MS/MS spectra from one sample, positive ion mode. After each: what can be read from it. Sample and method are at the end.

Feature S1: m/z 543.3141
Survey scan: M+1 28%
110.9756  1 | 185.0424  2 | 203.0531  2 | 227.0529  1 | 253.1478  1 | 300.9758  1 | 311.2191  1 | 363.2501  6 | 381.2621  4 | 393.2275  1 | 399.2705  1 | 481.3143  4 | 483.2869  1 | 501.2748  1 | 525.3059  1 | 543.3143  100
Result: C26H48NaO10+; most likely C26H48O10 as [M+Na]+. No structure assigned. Retention 5.9 min. Energy setting: 40.
Annotated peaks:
- 185.0424 C6H10NaO5+
- 203.0531 C6H12NaO6+
- 227.0529 C8H12NaO6+
- 311.2191 C16H32NaO4+
- 363.2501 C20H36NaO4+
- 381.2621 C20H38NaO5+
- 393.2275 C20H34NaO6+
- 481.3143 C25H46NaO7+ (CH2O3 lost)
- 525.3059 C26H46NaO9+ (H2O lost)
- 543.3143 precursor

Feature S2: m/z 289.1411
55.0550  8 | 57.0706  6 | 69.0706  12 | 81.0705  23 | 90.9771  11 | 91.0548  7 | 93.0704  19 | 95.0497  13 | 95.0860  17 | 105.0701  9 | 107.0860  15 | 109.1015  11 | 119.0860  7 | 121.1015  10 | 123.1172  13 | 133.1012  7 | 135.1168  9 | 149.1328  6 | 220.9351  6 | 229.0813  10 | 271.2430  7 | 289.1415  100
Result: C15H22NaO4+; most likely C15H22O4 as [M+Na]+. No structure assigned. Retention 5.8 min. Energy setting: 40.
Annotated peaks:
- 55.0550 C4H7+
- 57.0706 C4H9+
- 69.0706 C5H9+
- 81.0705 C6H9+
- 91.0548 C7H7+
- 93.0704 C7H9+
- 95.0497 C6H7O+
- 95.0860 C7H11+
- 105.0701 C8H9+
- 107.0860 C8H11+
- 109.1015 C8H13+
- 119.0860 C9H11+
- 121.1015 C9H13+
- 123.1172 C9H15+
- 133.1012 C10H13+
- 135.1168 C10H15+
- 149.1328 C11H17+
- 289.1415 precursor

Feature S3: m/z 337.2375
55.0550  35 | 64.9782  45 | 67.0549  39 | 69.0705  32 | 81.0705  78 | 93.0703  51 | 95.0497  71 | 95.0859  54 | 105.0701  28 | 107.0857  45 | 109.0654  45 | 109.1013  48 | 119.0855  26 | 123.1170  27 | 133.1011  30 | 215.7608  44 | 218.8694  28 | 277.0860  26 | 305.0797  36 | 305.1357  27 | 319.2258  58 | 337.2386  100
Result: Ion formula C20H33O4+; adduct and structure open. Retention 5.8 min. Energy setting: 40.
Annotated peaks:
- 55.0550 C4H7+
- 67.0549 C5H7+
- 69.0705 C5H9+
- 81.0705 C6H9+
- 93.0703 C7H9+
- 95.0497 C6H7O+
- 95.0859 C7H11+
- 105.0701 C8H9+
- 107.0857 C8H11+
- 109.0654 C7H9O+
- 109.1013 C8H13+
- 119.0855 C9H11+
- 123.1170 C9H15+
- 133.1011 C10H13+
- 337.2386 precursor

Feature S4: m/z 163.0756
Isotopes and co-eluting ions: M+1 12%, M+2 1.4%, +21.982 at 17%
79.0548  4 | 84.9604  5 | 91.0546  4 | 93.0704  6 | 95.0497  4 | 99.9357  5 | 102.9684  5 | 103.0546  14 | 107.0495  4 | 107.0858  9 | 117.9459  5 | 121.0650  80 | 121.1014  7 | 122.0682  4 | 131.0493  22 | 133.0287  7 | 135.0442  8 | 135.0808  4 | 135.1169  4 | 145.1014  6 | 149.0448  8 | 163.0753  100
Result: Ion formula C10H11O2+; adduct and structure open. Retention 5.8 min. Energy setting: 40.
Annotated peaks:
- 79.0548 C6H7+ (C4H4O2 lost)
- 91.0546 C7H7+ (C3H4O2 lost)
- 93.0704 C7H9+ (C3H2O2 lost)
- 95.0497 C6H7O+ (C4H4O lost)
- 103.0546 C8H7+ (C2H4O2 lost)
- 107.0495 C7H7O+ (C3H4O lost)
- 107.0858 C8H11+ (C2O2 lost)
- 121.0650 C8H9O+ (C2H2O lost)
- 131.0493 C9H7O+ (CH4O lost)
- 133.0287 C8H5O2+ (C2H6 lost)
- 135.0442 C8H7O2+ (C2H4 lost)
- 135.0808 C9H11O+ (CO lost)
- 163.0753 precursor

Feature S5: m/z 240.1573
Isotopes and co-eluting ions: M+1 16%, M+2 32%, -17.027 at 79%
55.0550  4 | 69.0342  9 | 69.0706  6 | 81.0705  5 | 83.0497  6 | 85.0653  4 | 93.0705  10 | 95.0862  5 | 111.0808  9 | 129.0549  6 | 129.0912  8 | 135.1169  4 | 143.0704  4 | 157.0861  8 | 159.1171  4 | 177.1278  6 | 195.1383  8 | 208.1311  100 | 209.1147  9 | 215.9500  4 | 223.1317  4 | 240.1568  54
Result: Ion formula C11H23NNaO3+; adduct and structure open. This ion alone may not settle the call. Retention 5.7 min. Energy setting: 40.
Annotated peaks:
- 69.0342 C4H5O+
- 69.0706 C5H9+
- 81.0705 C6H9+
- 83.0497 C5H7O+
- 93.0705 C7H9+
- 95.0862 C7H11+
- 111.0808 C7H11O+
- 129.0549 C6H9O3+
- 129.0912 C7H13O2+
- 135.1169 C10H15+
- 143.0704 C7H11O3+ (C4H12NNa lost)
- 157.0861 C8H13O3+ (C3H10NNa lost)
- 208.1311 C10H19NNaO2+ (CH4O lost)
- 209.1147 C10H18NaO3+ (CH5N lost)
- 240.1568 precursor

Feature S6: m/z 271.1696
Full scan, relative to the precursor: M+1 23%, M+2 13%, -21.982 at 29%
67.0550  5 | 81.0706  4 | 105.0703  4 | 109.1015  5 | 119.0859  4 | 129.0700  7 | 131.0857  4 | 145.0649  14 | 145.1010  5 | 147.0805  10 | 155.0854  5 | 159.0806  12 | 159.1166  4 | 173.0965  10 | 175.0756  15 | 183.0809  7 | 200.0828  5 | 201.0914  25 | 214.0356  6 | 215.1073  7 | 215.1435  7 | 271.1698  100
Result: Ion formula C18H23O2+; adduct and structure open. Retention 5.9 min. Energy setting: 40.
Annotated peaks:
- 67.0550 C5H7+
- 81.0706 C6H9+
- 105.0703 C8H9+
- 109.1015 C8H13+
- 119.0859 C9H11+
- 129.0700 C10H9+
- 131.0857 C10H11+
- 145.0649 C10H9O+
- 145.1010 C11H13+
- 147.0805 C10H11O+
- 155.0854 C12H11+
- 159.0806 C11H11O+
- 159.1166 C12H15+
- 173.0965 C12H13O+ (C6H10O lost)
- 175.0756 C11H11O2+ (C7H12 lost)
- 183.0809 C13H11O+ (C5H12O lost)
- 200.0828 C13H12O2+•
- 201.0914 C13H13O2+ (C5H10 lost)
- 215.1073 C14H15O2+ (C4H8 lost)
- 215.1435 C15H19O+ (C3H4O lost)
- 271.1698 precursor

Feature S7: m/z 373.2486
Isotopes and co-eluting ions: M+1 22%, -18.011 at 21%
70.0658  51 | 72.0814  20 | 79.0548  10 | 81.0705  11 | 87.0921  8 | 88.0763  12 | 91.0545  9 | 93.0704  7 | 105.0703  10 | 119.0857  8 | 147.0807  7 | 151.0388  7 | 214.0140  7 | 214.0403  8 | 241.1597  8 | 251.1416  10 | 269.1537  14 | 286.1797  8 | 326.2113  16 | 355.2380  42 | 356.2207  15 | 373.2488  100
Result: Tentative composition C22H33N2O3+. Retention 5.7 min. Energy setting: 40.
Annotated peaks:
- 70.0658 C4H8N+
- 72.0814 C4H10N+
- 79.0548 C6H7+
- 81.0705 C6H9+
- 87.0921 C4H11N2+
- 88.0763 C4H10NO+
- 91.0545 C7H7+
- 93.0704 C7H9+
- 105.0703 C8H9+
- 119.0857 C9H11+
- 147.0807 C10H11O+
- 151.0388 C8H7O3+
- 241.1597 C17H21O+
- 269.1537 C18H21O2+
- 286.1797 C18H24NO2+ (C4H9NO lost)
- 326.2113 C21H28NO2+ (CH5NO lost)
- 355.2380 C22H31N2O2+ (H2O lost)
- 373.2488 precursor

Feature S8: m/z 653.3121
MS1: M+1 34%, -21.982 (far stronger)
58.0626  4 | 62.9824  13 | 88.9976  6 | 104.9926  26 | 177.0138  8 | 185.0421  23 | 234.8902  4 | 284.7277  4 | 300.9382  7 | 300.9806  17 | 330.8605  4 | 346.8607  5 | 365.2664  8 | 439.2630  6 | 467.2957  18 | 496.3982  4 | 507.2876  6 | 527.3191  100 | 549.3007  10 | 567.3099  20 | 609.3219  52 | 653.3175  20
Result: Not annotated. Retention 5.9 min. Energy setting: 40.

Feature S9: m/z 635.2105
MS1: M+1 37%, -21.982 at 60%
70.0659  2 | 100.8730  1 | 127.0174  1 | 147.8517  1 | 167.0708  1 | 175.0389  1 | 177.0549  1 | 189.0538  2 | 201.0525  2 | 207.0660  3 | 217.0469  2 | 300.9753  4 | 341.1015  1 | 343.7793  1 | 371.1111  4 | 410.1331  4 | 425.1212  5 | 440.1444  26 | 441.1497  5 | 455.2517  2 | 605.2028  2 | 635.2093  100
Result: C32H36NaO12+; most likely C32H36O12 as [M+Na]+. No structure assigned. Retention 5.7 min. Energy setting: 40.
Annotated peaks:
- 167.0708 C9H11O3+
- 175.0389 C10H7O3+
- 177.0549 C10H9O3+
- 201.0525 C10H10NaO3+
- 207.0660 C11H11O4+
- 217.0469 C10H10NaO4+
- 371.1111 C18H20NaO7+
- 410.1331 C21H23NaO7+•
- 425.1212 C21H22NaO8+
- 440.1444 C22H25NaO8+•
- 605.2028 C31H34NaO11+ (CH2O lost)
- 635.2093 precursor

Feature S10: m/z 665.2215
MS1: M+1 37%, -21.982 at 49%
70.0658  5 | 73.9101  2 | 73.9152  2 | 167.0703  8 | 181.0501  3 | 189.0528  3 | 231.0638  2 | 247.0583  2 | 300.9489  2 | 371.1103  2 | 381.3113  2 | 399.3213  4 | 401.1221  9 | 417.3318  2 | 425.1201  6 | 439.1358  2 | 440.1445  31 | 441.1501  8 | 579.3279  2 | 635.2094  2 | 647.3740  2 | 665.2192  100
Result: No confident match or formula. Retention 5.7 min. Energy setting: 40.

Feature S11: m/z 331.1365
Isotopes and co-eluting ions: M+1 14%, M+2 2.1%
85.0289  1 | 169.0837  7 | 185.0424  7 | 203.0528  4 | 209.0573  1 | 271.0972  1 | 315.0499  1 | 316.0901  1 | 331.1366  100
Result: C13H24NaO8+; most likely C13H24O8 as [M+Na]+. No structure assigned. Retention 5.7 min. Energy setting: 40.
Annotated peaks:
- 85.0289 C4H5O2+
- 169.0837 C7H14NaO3+
- 185.0424 C6H10NaO5+
- 203.0528 C6H12NaO6+
- 331.1366 precursor

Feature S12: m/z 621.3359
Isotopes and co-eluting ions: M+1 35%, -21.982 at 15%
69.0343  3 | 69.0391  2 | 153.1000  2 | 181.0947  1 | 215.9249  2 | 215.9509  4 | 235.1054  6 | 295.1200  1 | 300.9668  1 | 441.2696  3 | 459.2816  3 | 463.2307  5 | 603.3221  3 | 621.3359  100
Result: Formula C30H50N2O10 ([M+Na]+), rings plus double bonds: 7. No structure assigned. Retention 5.8 min. Energy setting: 40.
Annotated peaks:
- 69.0343 C4H5O+
- 153.1000 C6H14N2NaO+
- 181.0947 C7H14N2NaO2+
- 215.9509 C4HNaO9+•
- 235.1054 C10H16N2NaO3+
- 441.2696 C20H41O10+
- 621.3359 precursor

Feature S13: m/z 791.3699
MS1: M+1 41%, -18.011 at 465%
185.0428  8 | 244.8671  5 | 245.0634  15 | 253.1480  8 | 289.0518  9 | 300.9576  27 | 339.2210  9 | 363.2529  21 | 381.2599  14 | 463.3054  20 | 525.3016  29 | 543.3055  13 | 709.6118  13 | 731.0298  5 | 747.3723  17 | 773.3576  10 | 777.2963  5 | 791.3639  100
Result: Not annotated. Retention 6.0 min. Energy setting: 40.

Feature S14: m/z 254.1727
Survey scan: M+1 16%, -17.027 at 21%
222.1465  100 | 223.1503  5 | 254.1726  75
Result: Ion formula C12H25NNaO3+; adduct and structure open. This ion alone may not settle the call. Retention 5.9 min. Energy setting: 40.
Annotated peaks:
- 222.1465 C11H21NNaO2+ (CH4O lost)
- 254.1726 precursor

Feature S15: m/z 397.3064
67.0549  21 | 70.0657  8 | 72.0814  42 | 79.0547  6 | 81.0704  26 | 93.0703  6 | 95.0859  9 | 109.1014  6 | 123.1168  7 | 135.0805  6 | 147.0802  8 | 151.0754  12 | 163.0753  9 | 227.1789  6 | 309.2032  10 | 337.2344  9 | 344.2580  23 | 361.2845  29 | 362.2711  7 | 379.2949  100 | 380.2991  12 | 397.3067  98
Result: Ion formula C22H41N2O4+; adduct and structure open. Retention 5.8 min. Energy setting: 40.
Annotated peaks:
- 67.0549 C5H7+
- 70.0657 C4H8N+
- 72.0814 C4H10N+
- 79.0547 C6H7+
- 81.0704 C6H9+
- 93.0703 C7H9+
- 95.0859 C7H11+
- 109.1014 C8H13+
- 123.1168 C9H15+
- 135.0805 C9H11O+
- 147.0802 C10H11O+
- 151.0754 C9H11O2+
- 163.0753 C10H11O2+
- 344.2580 C22H34NO2+ (2 H2O + NH3 lost)
- 361.2845 C22H37N2O2+ (2 H2O lost)
- 362.2711 C22H36NO3+ (H2O + NH3 lost)
- 379.2949 C22H39N2O3+ (H2O lost)
- 397.3067 precursor

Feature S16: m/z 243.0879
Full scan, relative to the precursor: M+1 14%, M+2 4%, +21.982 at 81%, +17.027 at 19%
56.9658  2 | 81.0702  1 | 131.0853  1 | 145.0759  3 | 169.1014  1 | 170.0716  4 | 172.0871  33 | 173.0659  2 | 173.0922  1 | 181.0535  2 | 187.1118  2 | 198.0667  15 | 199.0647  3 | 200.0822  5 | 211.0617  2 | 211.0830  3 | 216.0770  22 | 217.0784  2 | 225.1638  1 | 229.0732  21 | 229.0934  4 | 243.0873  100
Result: C12H10N4O2, [M+H]+: lumichrome or an isomer (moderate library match). Cc1cc2nc3[nH]c(=O)[nH]c(=O)c3nc2cc1C. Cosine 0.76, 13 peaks. Retention 5.8 min. Energy setting: 40.
Annotated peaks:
- 145.0759 C9H9N2+ (C3H2N2O2 lost)
- 170.0716 C10H8N3+ (C2H3NO2 lost)
- 172.0871 C10H10N3+ (C2HNO2 lost)
- 198.0667 C11H8N3O+ (CH3NO lost)
- 200.0822 C11H10N3O+ (HNCO lost)
- 216.0770 C11H10N3O2+ (HCN lost)
- 243.0873 precursor

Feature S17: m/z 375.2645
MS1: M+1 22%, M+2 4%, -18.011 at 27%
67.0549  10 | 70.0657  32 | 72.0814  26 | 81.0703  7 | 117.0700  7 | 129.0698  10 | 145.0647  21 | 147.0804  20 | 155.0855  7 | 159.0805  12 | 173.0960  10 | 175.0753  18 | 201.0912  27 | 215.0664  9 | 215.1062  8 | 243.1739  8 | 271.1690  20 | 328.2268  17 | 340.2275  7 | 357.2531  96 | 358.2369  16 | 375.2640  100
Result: Ion formula C22H35N2O3+; adduct and structure open. Retention 5.9 min. Energy setting: 40.
Annotated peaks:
- 67.0549 C5H7+
- 70.0657 C4H8N+
- 72.0814 C4H10N+
- 81.0703 C6H9+
- 117.0700 C9H9+
- 129.0698 C10H9+
- 145.0647 C10H9O+
- 147.0804 C10H11O+
- 155.0855 C12H11+
- 159.0805 C11H11O+
- 173.0960 C12H13O+
- 175.0753 C11H11O2+
- 201.0912 C13H13O2+
- 243.1739 C17H23O+
- 271.1690 C18H23O2+
- 328.2268 C21H30NO2+ (CH5NO lost)
- 340.2275 C22H30NO2+ (H2O + NH3 lost)
- 357.2531 C22H33N2O2+ (H2O lost)
- 375.2640 precursor

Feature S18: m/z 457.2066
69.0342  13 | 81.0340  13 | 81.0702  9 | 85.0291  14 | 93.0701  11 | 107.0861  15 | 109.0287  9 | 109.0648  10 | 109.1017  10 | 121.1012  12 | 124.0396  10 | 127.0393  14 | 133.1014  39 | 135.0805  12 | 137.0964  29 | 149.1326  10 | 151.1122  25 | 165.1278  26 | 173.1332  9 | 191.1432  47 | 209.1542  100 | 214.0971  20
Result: C22H33O10+; most likely C22H32O10 as [M+H]+. No structure assigned. Retention 5.7 min. Energy setting: 40.
Annotated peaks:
- 69.0342 C4H5O+
- 81.0340 C5H5O+
- 81.0702 C6H9+
- 85.0291 C4H5O2+
- 93.0701 C7H9+
- 107.0861 C8H11+
- 109.0287 C6H5O2+
- 109.0648 C7H9O+
- 109.1017 C8H13+
- 121.1012 C9H13+
- 127.0393 C6H7O3+
- 133.1014 C10H13+
- 135.0805 C9H11O+
- 137.0964 C9H13O+
- 149.1326 C11H17+
- 151.1122 C10H15O+
- 165.1278 C11H17O+
- 173.1332 C13H17+
- 191.1432 C13H19O+
- 209.1542 C13H21O2+
Possible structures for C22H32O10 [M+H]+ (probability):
- CC1=CC(=O)CC(C)(C)C1C=CC(C)OC1OC(COC(=O)CC(=O)O)C(O)C(O)C1O (in silico) 19%
- none of these 81%

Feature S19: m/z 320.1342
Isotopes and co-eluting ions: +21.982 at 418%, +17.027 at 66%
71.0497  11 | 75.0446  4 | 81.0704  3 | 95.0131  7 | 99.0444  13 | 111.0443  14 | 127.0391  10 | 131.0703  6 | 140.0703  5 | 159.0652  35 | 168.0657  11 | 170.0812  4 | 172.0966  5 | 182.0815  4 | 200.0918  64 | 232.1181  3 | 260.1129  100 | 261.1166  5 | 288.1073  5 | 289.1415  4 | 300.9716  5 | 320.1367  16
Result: Ion formula C13H22NO8+; adduct and structure open. Retention 5.8 min. Energy setting: 40.
Annotated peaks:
- 71.0497 C4H7O+
- 95.0131 C5H3O2+
- 99.0444 C5H7O2+
- 111.0443 C6H7O2+
- 127.0391 C6H7O3+
- 131.0703 C6H11O3+
- 140.0703 C7H10NO2+
- 159.0652 C7H11O4+
- 168.0657 C8H10NO3+
- 170.0812 C8H12NO3+
- 172.0966 C8H14NO3+
- 200.0918 C9H14NO4+
- 260.1129 C11H18NO6+ (C2H4O2 lost)
- 288.1073 C12H18NO7+ (CH4O lost)
- 320.1367 precursor

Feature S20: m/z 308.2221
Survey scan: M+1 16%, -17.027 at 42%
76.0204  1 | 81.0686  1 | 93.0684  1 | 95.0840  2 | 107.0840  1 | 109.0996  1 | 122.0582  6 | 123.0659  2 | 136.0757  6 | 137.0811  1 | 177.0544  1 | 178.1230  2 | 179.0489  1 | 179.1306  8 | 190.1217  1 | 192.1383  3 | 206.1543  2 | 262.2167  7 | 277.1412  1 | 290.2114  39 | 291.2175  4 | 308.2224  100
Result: C18H30NO3+; most likely C18H29NO3 as [M+H]+. No structure assigned. Retention 5.8 min. Energy setting: 40.
Annotated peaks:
- 136.0757 C8H10NO+
- 178.1230 C11H16NO+
- 179.1306 C11H17NO+•
- 192.1383 C12H18NO+
- 262.2167 C17H28NO+ (CH2O2 lost)
- 290.2114 C18H28NO2+ (H2O lost)
- 308.2224 precursor

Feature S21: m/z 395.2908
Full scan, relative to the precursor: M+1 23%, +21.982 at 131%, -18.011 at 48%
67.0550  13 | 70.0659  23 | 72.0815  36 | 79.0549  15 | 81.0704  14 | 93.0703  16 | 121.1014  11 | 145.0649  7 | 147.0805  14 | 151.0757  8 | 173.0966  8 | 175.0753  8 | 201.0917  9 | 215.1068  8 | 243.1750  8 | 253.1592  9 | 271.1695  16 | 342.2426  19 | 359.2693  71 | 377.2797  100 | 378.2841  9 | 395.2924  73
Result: Ion formula C22H39N2O4+; adduct and structure open. Retention 5.8 min. Energy setting: 40.
Annotated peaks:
- 67.0550 C5H7+
- 70.0659 C4H8N+
- 72.0815 C4H10N+
- 79.0549 C6H7+
- 81.0704 C6H9+
- 93.0703 C7H9+
- 121.1014 C9H13+
- 145.0649 C10H9O+
- 147.0805 C10H11O+
- 151.0757 C9H11O2+
- 173.0966 C12H13O+
- 175.0753 C11H11O2+
- 201.0917 C13H13O2+
- 215.1068 C14H15O2+
- 342.2426 C22H32NO2+ (2 H2O + NH3 lost)
- 359.2693 C22H35N2O2+ (2 H2O lost)
- 377.2797 C22H37N2O3+ (H2O lost)
- 395.2924 precursor

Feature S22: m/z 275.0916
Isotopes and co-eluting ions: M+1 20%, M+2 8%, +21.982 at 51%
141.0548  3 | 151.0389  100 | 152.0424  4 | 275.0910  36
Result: Ion formula C15H15O5+; adduct and structure open. Retention 5.7 min. Energy setting: 40.
Annotated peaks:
- 151.0389 C8H7O3+
- 275.0910 precursor

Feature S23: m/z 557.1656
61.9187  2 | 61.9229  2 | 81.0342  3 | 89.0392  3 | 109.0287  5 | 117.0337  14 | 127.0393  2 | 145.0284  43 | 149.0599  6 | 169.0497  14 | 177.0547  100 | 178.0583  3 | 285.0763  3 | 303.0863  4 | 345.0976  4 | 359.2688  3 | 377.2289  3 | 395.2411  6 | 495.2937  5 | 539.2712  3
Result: Ion formula C28H29O12+; adduct and structure open. Likely class: Cinnamic acids and derivatives. Retention 5.8 min. Energy setting: 40.
Annotated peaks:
- 109.0287 C6H5O2+
- 117.0337 C8H5O+
- 145.0284 C9H5O2+
- 149.0599 C9H9O2+
- 169.0497 C8H9O4+
- 177.0547 C10H9O3+
- 303.0863 C16H15O6+

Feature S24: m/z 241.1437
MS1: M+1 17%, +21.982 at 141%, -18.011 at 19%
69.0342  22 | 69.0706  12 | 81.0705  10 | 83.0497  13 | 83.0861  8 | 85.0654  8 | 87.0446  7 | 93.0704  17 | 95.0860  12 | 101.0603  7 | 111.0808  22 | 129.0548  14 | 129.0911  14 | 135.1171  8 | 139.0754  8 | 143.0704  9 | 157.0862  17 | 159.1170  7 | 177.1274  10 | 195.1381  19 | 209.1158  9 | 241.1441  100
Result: C13H21O4+; most likely C13H20O4 as [M+H]+. No structure assigned. Retention 5.7 min. Energy setting: 40.
Annotated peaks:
- 69.0342 C4H5O+
- 69.0706 C5H9+
- 81.0705 C6H9+
- 83.0497 C5H7O+
- 83.0861 C6H11+
- 85.0654 C5H9O+
- 87.0446 C4H7O2+
- 93.0704 C7H9+
- 95.0860 C7H11+
- 101.0603 C5H9O2+
- 111.0808 C7H11O+
- 129.0548 C6H9O3+
- 129.0911 C7H13O2+
- 135.1171 C10H15+
- 139.0754 C8H11O2+
- 143.0704 C7H11O3+ (C6H10O lost)
- 157.0862 C8H13O3+ (C5H8O lost)
- 159.1170 C12H15+ (CH6O4 lost)
- 177.1274 C12H17O+ (CH2O2 + H2O lost)
- 195.1381 C12H19O2+ (CH2O2 lost)
- 241.1441 precursor

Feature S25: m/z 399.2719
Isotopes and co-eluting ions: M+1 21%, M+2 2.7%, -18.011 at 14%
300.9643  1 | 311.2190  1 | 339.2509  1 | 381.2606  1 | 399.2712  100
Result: C20H40NaO6+; most likely C20H40O6 as [M+Na]+. No structure assigned. Retention 6.0 min. Energy setting: 40.
Annotated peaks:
- 311.2190 C16H32NaO4+ (C4H8O2 lost)
- 339.2509 C18H36NaO4+ (C2H4O2 lost)
- 381.2606 C20H38NaO5+ (H2O lost)
- 399.2712 precursor

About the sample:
Source: Triticum aestivum
MS platform: Thermo Q Exactive HF-X Orbitrap
Extract: 80% methanol
Method: positive polarity, C18
Strain: Zhoumai 22
Material: grain
This injection: cultivar: ZM22; chromatography: Reversed phase; Thermo Hypersil GOLD C18 (100 x 2.1mm, 1.9um)
Project: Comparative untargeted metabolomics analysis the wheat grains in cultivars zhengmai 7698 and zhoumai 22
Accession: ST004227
